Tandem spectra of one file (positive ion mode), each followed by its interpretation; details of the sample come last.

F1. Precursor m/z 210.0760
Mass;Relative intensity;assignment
70.0653;8;
87.0443;40;
94.0653;18;C6H8N+ (C4H4O4 lost)
97.0285;8;
110.0602;6;
121.0648;9;
122.0604;24;C7H8NO+ (C3H4O3 lost)
123.0919;15;
124.0757;32;
136.0759;9;C8H10NO+ (C2H2O3 lost)
148.0758;24;C9H10NO+ (CH2O3 lost)
150.0554;28;C8H8NO2+ (C2H4O2 lost)
152.0706;9;C8H10NO2+ (C2H2O2 lost)
164.0701;29;C9H10NO2+ (CH2O2 lost)
164.0825;18;
164.1068;6;
165.1027;7;
166.0863;25;C9H12NO2+ (CO2 lost)
182.0814;98;C9H12NO3+ (CO lost)
192.0656;8;C10H10NO3+ (H2O lost)
193.0969;7;
210.0744;100;precursor
Annotation: Tentative: N-Benzyloxycarbonylglycine (C10H11NO4, [M+H]+), O=C(O)CNC(=O)OCc1ccccc1, or a close isomer. Retention time: 27 s.

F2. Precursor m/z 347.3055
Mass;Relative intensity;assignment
67.0546;4;C5H7+
70.0655;27;C4H8N+
72.0811;100;C4H10N+
91.0538;4;C7H7+
93.0697;6;C7H9+
105.0701;5;C8H9+
113.0596;16;
119.0857;8;C9H11+
133.1019;5;C10H13+
138.1283;5;C9H16N+
147.1168;5;C11H15+
175.1486;5;C13H19+ (C9H20N2O lost)
217.1948;4;C16H25+ (C6H14N2O lost)
330.2787;46;C22H36NO+ (NH3 lost)
347.3065;32;precursor
Annotation: The ion is C22H39N2O+. Confidence 1.00. Retention time: 295 s.

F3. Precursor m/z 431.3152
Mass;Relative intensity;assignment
81.0702;9;C6H9+
93.0699;9;C7H9+
95.0854;19;C7H11+
107.0856;13;C8H11+
109.1013;5;C8H13+
119.0858;6;C9H11+
121.1007;8;C9H13+
133.1012;11;C10H13+
135.1165;5;C10H15+
145.1010;16;C11H13+
147.1170;12;C11H15+
159.1174;18;C12H15+
185.1322;5;C14H17+
187.1488;5;C14H19+
199.1484;18;C15H19+
213.1638;16;C16H21+
215.1796;11;C16H23+
227.1798;12;C17H23+
255.2108;9;C19H27+ (C8H16O4 lost)
413.3047;100;C27H41O3+ (H2O lost)
414.3080;5;
431.3153;12;precursor
Annotation: The ion is C27H43O4+. Confidence 1.00. Retention time: 263 s.

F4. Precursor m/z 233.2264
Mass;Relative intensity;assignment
53.0763;5;
67.0546;31;C5H7+ (C12H22 lost)
79.0546;13;C6H7+ (C11H22 lost)
81.0703;52;C6H9+ (C11H20 lost)
83.0858;8;C6H11+ (C11H18 lost)
93.0698;10;C7H9+ (C10H20 lost)
95.0856;52;C7H11+ (C10H18 lost)
105.9137;6;
107.0857;17;C8H11+ (C9H18 lost)
109.1010;12;C8H13+ (C9H16 lost)
121.1014;44;C9H13+ (C8H16 lost)
121.9315;6;
135.1169;29;C10H15+ (C7H14 lost)
137.1327;11;C10H17+ (C7H12 lost)
149.1326;35;C11H17+ (C6H12 lost)
151.1483;10;C11H19+ (C6H10 lost)
163.1478;15;C12H19+ (C5H10 lost)
233.2264;100;precursor
Annotation: The ion is C17H29+. Confidence 1.00. Retention time: 410 s.

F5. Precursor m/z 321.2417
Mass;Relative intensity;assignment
67.0729;4;
81.0702;4;C6H9+
93.0699;4;C7H9+
95.0853;5;C7H11+
121.1459;4;
123.0805;19;C8H11O+ (C12H22O2 lost)
135.1152;4;
139.1123;4;C9H15O+ (C11H18O2 lost)
151.1127;4;C10H15O+ (C10H18O2 lost)
179.1432;47;C12H19O+ (C8H14O2 lost)
265.1790;19;C16H25O3+ (C4H8 lost)
303.2308;5;C20H31O2+ (H2O lost)
321.2420;100;precursor
Annotation: The ion is C20H33O3+. Confidence 1.00. Retention time: 385 s.

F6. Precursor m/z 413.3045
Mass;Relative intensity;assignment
81.0701;18;C6H9+
93.0700;15;C7H9+
95.0856;30;C7H11+
105.0699;15;C8H9+
107.0856;19;C8H11+
119.0857;16;C9H11+
121.1012;7;C9H13+
131.0857;7;C10H11+
145.1009;26;C11H13+
147.1169;12;C11H15+
159.1170;21;C12H15+
161.1329;12;C12H17+
171.1170;8;C13H15+
173.1329;15;C13H17+
185.1329;7;C14H17+
199.1483;17;C15H19+
213.1637;17;C16H21+
227.1794;19;C17H23+ (C10H18O3 lost)
241.1958;15;
255.2110;13;
395.2933;13;C27H39O2+ (H2O lost)
413.3068;100;precursor
Annotation: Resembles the [M+H-H2O]+ spectrum of 9-acetyl-17-hydroxy-10,14-dimethyl-20-oxahexacyclo[11.9.0.0<2,10>.0<4,9>.0<14, 19>.0<19,21>]docosane (CC(=O)C12CCCCC1CC1C3CC4OC45CC(O)CCC5(C)C3CCC12C, m/z 369.2788); the precursor differs by +C2H4O. (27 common, 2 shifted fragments) Ion formula C27H41O3+. Treat the relationship as a lead only. May be an in-source fragment of F3. Retention time: 264 s.

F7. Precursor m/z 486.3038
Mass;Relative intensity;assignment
70.0656;91;C4H8N+
86.0968;7;C5H12N+
101.0715;7;C4H9N2O+
112.0872;5;C5H10N3+
115.0868;19;C5H11N2O+
140.0820;10;C6H10N3O+
141.1149;4;
143.1175;5;C7H15N2O+
158.0925;8;C6H12N3O2+
175.1189;27;C6H15N4O2+
187.1442;49;C9H19N2O2+
212.1393;9;C10H18N3O2+
215.1414;6;
238.8509;5;
255.1449;52;C11H19N4O3+
272.1721;19;C11H22N5O3+
348.1341;6;
476.8548;6;
486.3050;100;precursor
Annotation: C21H40N7O6+; most likely C21H39N7O6 as [M+H]+. No structure assigned. Confidence 0.99. Retention time: 31 s.

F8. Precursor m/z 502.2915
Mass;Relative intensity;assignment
72.0811;61;C4H10N+
86.0964;8;C5H12N+
137.0598;23;C8H9O2+
179.0708;6;C10H11O3+
235.1446;22;C13H19N2O2+
236.1285;100;C13H18NO3+
237.1323;5;
307.1997;7;
445.7796;5;
502.2905;26;precursor
Annotation: C27H40N3O6+; most likely C27H39N3O6 as [M+H]+. No structure assigned. Likely class: Phenols. Confidence 0.96. Retention time: 175 s.
Chance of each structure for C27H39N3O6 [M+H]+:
- COc1cc(CCC(=O)NCCCCNCCCNC(=O)CCc2ccc(O)c(OC)c2)ccc1O (in silico): 16%
- COc1ccc(CCC(=O)NCCCCNCCCNC(=O)CCc2ccc(OC)c(O)c2)cc1O (in silico): 3%
- something else: 81%

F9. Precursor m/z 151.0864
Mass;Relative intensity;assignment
68.0499;9;C4H6N+ (C4H5NO lost)
87.8960;4;
97.9509;5;
109.0759;19;C6H9N2+ (C2H2O lost)
110.0603;7;C6H8NO+ (C2H3N lost)
110.0717;17;
133.0754;5;C8H9N2+ (H2O lost)
151.0867;100;precursor
Annotation: The ion is C8H11N2O+. Confidence 1.00. Retention time: 703 s.

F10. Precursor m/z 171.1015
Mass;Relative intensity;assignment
55.0182;8;C3H3O+ (C6H12O2 lost)
55.0548;100;C4H7+ (C5H8O3 lost)
67.0546;10;C5H7+ (C4H8O3 lost)
69.0341;6;C4H5O+ (C5H10O2 lost)
69.0703;9;C5H9+ (C4H6O3 lost)
72.0447;38;
79.0545;9;C6H7+ (C3H8O3 lost)
81.0700;9;C6H9+ (C3H6O3 lost)
83.0857;65;C6H11+ (C3H4O3 lost)
88.9528;17;
89.0709;61;
97.1013;89;C7H13+ (C2H2O3 lost)
107.0857;21;C8H11+ (CH2O2 + H2O lost)
107.9509;7;
116.9717;6;
125.0963;20;C8H13O+ (CH2O2 lost)
125.9610;7;
129.0696;6;
130.9663;19;
143.0855;20;
148.9770;55;
156.0933;46;
Annotation: The ion is C9H15O3+. Confidence 1.00. Retention time: 322 s.

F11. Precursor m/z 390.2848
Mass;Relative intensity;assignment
86.0601;21;
104.0706;100;
204.1593;10;C10H22NO3+ (C10H18O3 lost)
390.2865;11;precursor
Annotation: Tentative composition C20H40NO6+. This ion alone may not settle the call. Confidence 0.52. Retention time: 229 s.

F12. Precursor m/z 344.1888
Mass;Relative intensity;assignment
57.0704;16;C4H9+
58.9954;5;C2H3S+
67.0546;9;C5H7+
69.0703;6;C5H9+
71.0858;15;C5H11+
81.0701;19;C6H9+
85.1013;6;C6H13+
95.0853;10;C7H11+
96.0444;26;C5H6NO+
99.0262;9;C5H7S+
110.0601;7;C6H8NO+
119.0858;5;C9H11+
155.1432;35;C10H19O+ (C7H11NO3S lost)
212.1451;5;
222.1856;83;C14H24NO+ (C3H6O3S lost)
223.1687;28;C14H23O2+ (C3H7NO2S lost)
239.1459;29;C14H23OS+ (C3H7NO3 lost)
240.1954;67;C14H26NO2+ (C3H4O2S lost)
258.1531;5;C13H24NO2S+ (C4H6O2 lost)
280.1726;17;C16H26NOS+ (CH2O2 + H2O lost)
298.1834;9;C16H28NO2S+ (CH2O2 lost)
344.1895;100;precursor
Annotation: C17H30NO4S+; most likely C17H29NO4S as [M+H]+. No structure assigned. Confidence 0.75. Retention time: 287 s.

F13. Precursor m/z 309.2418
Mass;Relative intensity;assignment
67.0546;46;C5H7+
69.0702;23;C5H9+
71.0859;84;C5H11+
79.0545;34;C6H7+
81.0702;41;C6H9+
83.0857;27;C6H11+
93.0699;50;C7H9+
95.0494;21;C6H7O+
95.0856;30;C7H11+
97.1012;24;C7H13+
99.0805;58;C6H11O+
105.0699;21;C8H9+
107.0855;52;C8H11+
109.1017;27;C8H13+
121.1014;24;C9H13+ (C10H20O3 lost)
135.1169;43;C10H15+ (C9H18O3 lost)
147.1169;23;C11H15+ (C8H18O3 lost)
151.1118;56;C10H15O+ (C9H18O2 lost)
161.1326;34;C12H17+ (C7H16O3 lost)
163.1122;22;C11H15O+ (C8H18O2 lost)
179.1434;24;C12H19O+ (C7H14O2 lost)
277.2160;100;C18H29O2+ (CH4O lost)
Annotation: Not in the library, but it fragments like FA 18:3;O offset by +14.0157 = +CH2. 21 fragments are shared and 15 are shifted. Likely C19H32O3, observed as [M+H]+. Most simply one more CH2 (methylated form or homolog), position undetermined. Treat the relationship as a lead only. Retention time: 384 s.

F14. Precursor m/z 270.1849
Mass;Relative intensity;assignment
57.0340;30;C3H5O+
93.0701;7;C7H9+ (C11H15NO lost)
166.8002;7;
212.1433;12;C15H18N+ (C3H6O lost)
214.1593;100;C15H20N+ (C3H4O lost)
223.1770;8;
270.1847;13;precursor
Annotation: C18H24NO+; most likely C18H23NO as [M+H]+. No structure assigned. Confidence 0.95. Retention time: 414 s.

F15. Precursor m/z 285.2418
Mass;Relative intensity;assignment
57.0340;26;C3H5O+
57.0704;82;C4H9+
67.0546;8;C5H7+
69.0702;20;C5H9+
71.0859;64;C5H11+
81.0700;28;C6H9+
83.0859;8;C6H11+
85.1014;33;C6H13+
89.0602;3;
91.9103;6;
91.9151;5;
95.0855;41;C7H11+ (C10H22O3 lost)
97.1011;16;C7H13+ (C10H20O3 lost)
103.0755;5;C5H11O2+ (C12H22O lost)
109.1015;20;C8H13+ (C9H20O3 lost)
111.1172;8;C8H15+ (C9H18O3 lost)
123.1171;12;C9H15+ (C8H18O3 lost)
211.2054;5;C14H27O+ (C3H6O2 lost)
229.2168;18;C14H29O2+ (C3H4O lost)
285.2426;100;precursor
Annotation: The ion is C17H33O3+. Confidence 1.00. Retention time: 328 s.

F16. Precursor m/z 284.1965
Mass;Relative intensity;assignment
70.0657;13;C4H8N+
72.0811;27;C4H10N+
74.0604;8;C3H8NO+
84.0809;35;C5H10N+
86.0601;8;C4H8NO+ (C10H18N2O2 lost)
110.0710;28;C5H8N3+ (C9H18O3 lost)
138.0920;8;C8H12NO+ (C6H14N2O2 lost)
156.0777;8;C6H10N3O2+ (C8H16O lost)
198.0757;9;
198.9752;6;
214.1913;7;C11H24N3O+ (C3H2O2 lost)
221.1649;34;C13H21N2O+ (CH5NO2 lost)
239.1759;39;C13H23N2O2+ (CH3NO lost)
266.1078;6;
266.1355;8;
266.1869;37;C14H24N3O2+ (H2O lost)
267.1346;8;
284.1969;100;precursor
Annotation: Tentative composition C14H26N3O3+. Confidence 0.76. Retention time: 28 s.

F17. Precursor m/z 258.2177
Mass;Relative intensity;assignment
70.0656;5;C4H8N+ (C9H20N2O2 lost)
72.0810;4;C4H10N+ (C9H18N2O2 lost)
84.0810;4;C5H10N+ (C8H18N2O2 lost)
100.0757;84;C5H10NO+ (C8H18N2O lost)
104.1071;23;C5H14NO+ (C8H14N2O lost)
128.1071;78;C7H14NO+ (C6H14N2O lost)
142.1232;5;C8H16NO+ (C5H12N2O lost)
241.1920;4;C13H25N2O2+ (NH3 lost)
258.2176;100;precursor
Annotation: C13H28N3O2+; most likely C13H27N3O2 as [M+H]+. No structure assigned. Confidence 0.85. Retention time: 31 s.
Chance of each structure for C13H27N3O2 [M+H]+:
- CCCC(=O)NCCCCNCCCNC(C)=O (in silico): 12%
- CCCC(=O)NCCCNCCCCNC(C)=O (in silico): 7%
- something else: 81%

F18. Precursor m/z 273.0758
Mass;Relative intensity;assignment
95.0494;11;C6H7O+ (C9H6O4 lost)
107.0494;27;C7H7O+ (C8H6O4 lost)
111.0440;50;C6H7O2+ (C9H6O3 lost)
123.0441;65;C7H7O2+ (C8H6O3 lost)
135.0439;39;C8H7O2+ (C7H6O3 lost)
137.0603;7;C8H9O2+ (C7H4O3 lost)
139.0389;60;C7H7O3+ (C8H6O2 lost)
153.0176;6;C7H5O4+ (C8H8O lost)
163.0391;52;C9H7O3+ (C6H6O2 lost)
179.0339;25;C9H7O4+ (C6H6O lost)
188.1154;5;
194.8143;5;
273.0755;100;precursor
Annotation: C15H13O5+; most likely C15H12O5 as [M+H]+. No structure assigned. Confidence 0.98. Retention time: 196 s.
Chance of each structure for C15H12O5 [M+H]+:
- BIDD:ER0071, O=C1c2c(O)cc(O)cc2OCC1c1ccc(O)cc1: 9%
- 6-Hydroxydihydrodaidzein, O=C1c2cc(O)c(O)cc2OCC1c1ccc(O)cc1: 6%
- 3',4',7-trihydroxyisoflavanone, O=C1c2ccc(O)cc2OCC1c1ccc(O)c(O)c1: 6%
- 5,7-dihydroxy-3-(4-hydroxyphenyl)-3,4-dihydrochromen-2-one, O=C1Oc2cc(O)cc(O)c2CC1c1ccc(O)cc1: 5%
- 6,7-dihydroxy-3-(4-hydroxyphenyl)-3,4-dihydrochromen-2-one, O=C1Oc2cc(O)c(O)cc2CC1c1ccc(O)cc1: 3%
- something else: 71%

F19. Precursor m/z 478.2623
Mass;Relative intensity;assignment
123.0805;8;C8H11O+
125.0962;6;C8H13O+
126.0221;100;C2H8NO3S+
133.1015;7;C10H13+
149.0963;7;C10H13O+
169.1006;7;C13H13+
169.1917;5;
175.1127;7;C12H15O+
208.0637;12;C7H14NO4S+
211.1478;14;C16H19+
229.1597;25;C16H21O+
243.1743;24;C17H23O+
327.2910;6;
335.2372;34;C24H31O+ (C2H9NO4S lost)
353.2481;58;C24H33O2+ (C2H7NO3S lost)
478.2651;49;precursor
Annotation: The ion is C26H40NO5S+. Likely class: Steroids and steroid derivatives. Confidence 0.99. Retention time: 204 s.

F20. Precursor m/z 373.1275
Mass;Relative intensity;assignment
137.0594;100;C8H9O2+
160.9919;7;
191.0711;14;C11H11O3+ (C9H10O4 lost)
203.0705;11;C12H11O3+ (C8H10O4 lost)
219.0663;55;C12H11O4+ (C8H10O3 lost)
268.1249;7;
295.0967;7;C18H15O4+ (C2H6O3 lost)
303.8098;6;
327.1221;76;C19H19O5+ (CH2O2 lost)
337.1060;12;C20H17O5+ (2 H2O lost)
355.1182;52;C20H19O6+ (H2O lost)
Annotation: The ion is C20H21O7+. Confidence 1.00. Retention time: 210 s.

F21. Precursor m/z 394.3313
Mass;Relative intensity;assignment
86.0965;100;C5H12N+
95.0856;11;C7H11+
132.1020;92;C6H14NO2+
326.2159;13;
335.1668;9;
Annotation: FA 18:2 amide of leucine, C24H43NO3, [M+H]+ (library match). Retention time: 473 s.

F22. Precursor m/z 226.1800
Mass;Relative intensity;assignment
83.0858;9;C6H11+ (C7H13NO2 lost)
91.9108;8;
107.0857;7;C8H11+ (C5H13NO2 lost)
162.9709;6;
180.1745;28;C12H22N+ (CH2O2 lost)
208.1695;27;C13H22NO+ (H2O lost)
226.1809;100;precursor
Annotation: C13H24NO2+; most likely C13H23NO2 as [M+H]+. No structure assigned. Confidence 0.84. Retention time: 260 s.

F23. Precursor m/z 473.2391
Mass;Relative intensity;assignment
60.0562;7;
65.0493;6;
70.0656;5;C4H8N+
72.0811;71;C4H10N+
86.0966;9;C5H12N+
89.1075;7;C4H13N2+
97.0761;8;C5H9N2+
114.1026;100;C5H12N3+
131.1291;25;C5H15N4+
153.8807;6;
176.7976;6;
243.1368;6;
255.1013;23;C16H15O3+
261.3254;6;
297.1115;45;C18H17O4+ (C6H16N4O2 lost)
315.1222;9;C18H19O5+ (C6H14N4O lost)
402.2797;5;
473.2375;79;precursor
Annotation: C24H33N4O6+; most likely C24H32N4O6 as [M+H]+. No structure assigned. Confidence 0.92. Retention time: 184 s.

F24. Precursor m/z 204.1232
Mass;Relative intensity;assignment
70.0654;9;C4H8N+ (C5H10O4 lost)
72.0812;7;C4H10N+ (C5H8O4 lost)
84.0446;25;C4H6NO+ (C5H12O3 lost)
84.0809;24;C5H10N+ (C4H8O4 lost)
85.0285;7;C4H5O2+ (C5H13NO2 lost)
86.0967;8;C5H12N+ (C4H6O4 lost)
87.0442;22;C4H7O2+ (C5H11NO2 lost)
88.0397;9;C3H6NO2+ (C6H12O2 lost)
98.0966;17;C6H12N+ (C3H6O4 lost)
100.0760;15;C5H10NO+ (C4H8O3 lost)
112.1123;8;C7H14N+ (C2H4O4 lost)
123.0791;6;
126.0550;28;C6H8NO2+ (C3H10O2 lost)
138.0553;9;C7H8NO2+ (C2H10O2 lost)
140.1073;7;C8H14NO+ (CH2O2 + H2O lost)
144.0659;6;C6H10NO3+ (C3H8O lost)
144.1020;27;C7H14NO2+ (C2H4O2 lost)
158.0812;20;C7H12NO3+ (C2H6O lost)
158.1177;100;C8H16NO2+ (CH2O2 lost)
158.1293;16;
186.0754;6;
204.1220;29;precursor
Annotation: The ion is C9H18NO4+. Likely class: Carboxylic acids and derivatives. Confidence 0.99. Retention time: 26 s.

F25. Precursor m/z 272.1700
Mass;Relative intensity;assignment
60.0529;5;
60.0560;9;
70.0655;70;C4H8N+
72.0811;5;C4H10N+
84.0812;8;C5H10N+ (C6H12N4O3 lost)
86.0968;6;C5H12N+ (C6H10N4O3 lost)
101.0083;4;
112.0867;5;C5H10N3+ (C6H12N2O3 lost)
115.0863;9;C5H11N2O+ (C6H11N3O2 lost)
116.0708;9;C5H10NO2+ (C6H12N4O lost)
140.1189;4;C7H14N3+ (C4H8N2O3 lost)
158.0926;6;C6H12N3O2+ (C5H10N2O lost)
175.1191;96;C6H15N4O2+ (C5H7NO lost)
254.1620;7;C11H20N5O2+ (H2O lost)
255.1466;9;
272.1706;100;precursor
Annotation: C11H22N5O3+; most likely C11H21N5O3 as [M+H]+. No structure assigned. Confidence 0.98. Retention time: 30 s.
Chance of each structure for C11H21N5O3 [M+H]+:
- NC(N)=NCCCC(N)C(=O)OC(=O)C1CCCN1: 17%
- NC(N)=NCCCC(N)C(=O)N1CCCC1C(=O)O: 8%
- Prolylarginine, N=C(N)NCCCC(NC(=O)C1CCCN1)C(=O)O: 3%
- something else: 72%

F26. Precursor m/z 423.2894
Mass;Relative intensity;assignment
81.0700;42;C6H9+
95.0856;100;C7H11+
107.0857;48;C8H11+
109.1013;62;C8H13+
119.0857;37;C9H11+
121.1014;41;C9H13+
123.1169;28;C9H15+
133.1012;36;C10H13+
135.1168;30;C10H15+
147.1171;36;C11H15+
149.1325;34;C11H17+
151.0755;35;C9H11O2+
159.1169;36;C12H15+
161.1323;36;C12H17+
163.1484;32;C12H19+
175.1483;35;C13H19+
177.1638;39;C13H21+
187.1485;27;C14H19+
189.1638;33;C14H21+
201.1639;64;C15H21+
203.1799;48;C15H23+
215.1799;29;C16H23+
Annotation: The ion is C28H39O3+. Confidence 0.98. Retention time: 453 s.

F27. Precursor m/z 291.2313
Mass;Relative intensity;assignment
67.0546;24;C5H7+
69.0702;9;C5H9+
79.0546;38;C6H7+
81.0700;42;C6H9+
83.0856;9;C6H11+
93.0700;77;C7H9+ (C12H22O2 lost)
95.0855;35;C7H11+ (C12H20O2 lost)
105.0699;10;C8H9+ (C11H22O2 lost)
107.0855;65;C8H11+ (C11H20O2 lost)
109.1012;25;C8H13+ (C11H18O2 lost)
119.0857;8;C9H11+ (C10H20O2 lost)
121.1011;63;C9H13+ (C10H18O2 lost)
133.1011;16;C10H13+ (C9H18O2 lost)
135.1168;84;C10H15+ (C9H16O2 lost)
145.1015;6;C11H13+ (C8H18O2 lost)
147.1171;7;C11H15+ (C8H16O2 lost)
149.1325;51;C11H17+ (C8H14O2 lost)
163.1476;18;C12H19+ (C7H12O2 lost)
175.1481;8;C13H19+ (C6H12O2 lost)
249.1839;6;
259.2060;16;C18H27O+ (CH4O lost)
291.2315;100;precursor
Annotation: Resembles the [M+H]+ spectrum of FA 18:4 ethyl ester (m/z 305.2475); the precursor differs by -CH2. (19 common, 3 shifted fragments) Likely C19H30O2, observed as [M+H]+. Likely change: one CH2 fewer (demethylated form or lower homolog). Treat the relationship as a lead only. Retention time: 415 s.

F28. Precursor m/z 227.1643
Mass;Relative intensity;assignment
52.0737;7;
62.9702;7;
67.0546;10;C5H7+ (C8H16O3 lost)
71.0495;100;C4H7O+ (C9H16O2 lost)
81.0699;33;C6H9+ (C7H14O3 lost)
93.0700;14;C7H9+ (C6H14O3 lost)
117.0698;12;C9H9+ (C4H14O3 lost)
135.1172;32;C10H15+ (C3H8O3 lost)
145.1018;10;C11H13+ (C2H10O3 lost)
149.1327;17;C11H17+ (C2H6O3 lost)
157.1015;9;C12H13+ (CH10O3 lost)
159.1163;12;C12H15+ (CH8O3 lost)
171.1176;58;
185.1338;10;
Annotation: The ion is C13H23O3+. Confidence 0.95. Retention time: 297 s.

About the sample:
Organism: Mus musculus
MS platform: Q Exactive
Preparation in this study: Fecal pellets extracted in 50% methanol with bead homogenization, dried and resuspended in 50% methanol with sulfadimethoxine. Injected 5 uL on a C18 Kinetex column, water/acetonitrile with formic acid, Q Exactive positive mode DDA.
Sample metadata: strain: C57BL/6N; setting: chronic disruption of rhythms; method: C18 reverse phase, positive mode, Q Exactive; latitude and longitude as deposited: 40.10 N, 107.25 W; time: day -1; social defeat: SD; material: feces; treatment: heat-killed Mycobacterium vaccae immunization (vs vehicle)
Dataset: ONR Primary - Stool
Accession: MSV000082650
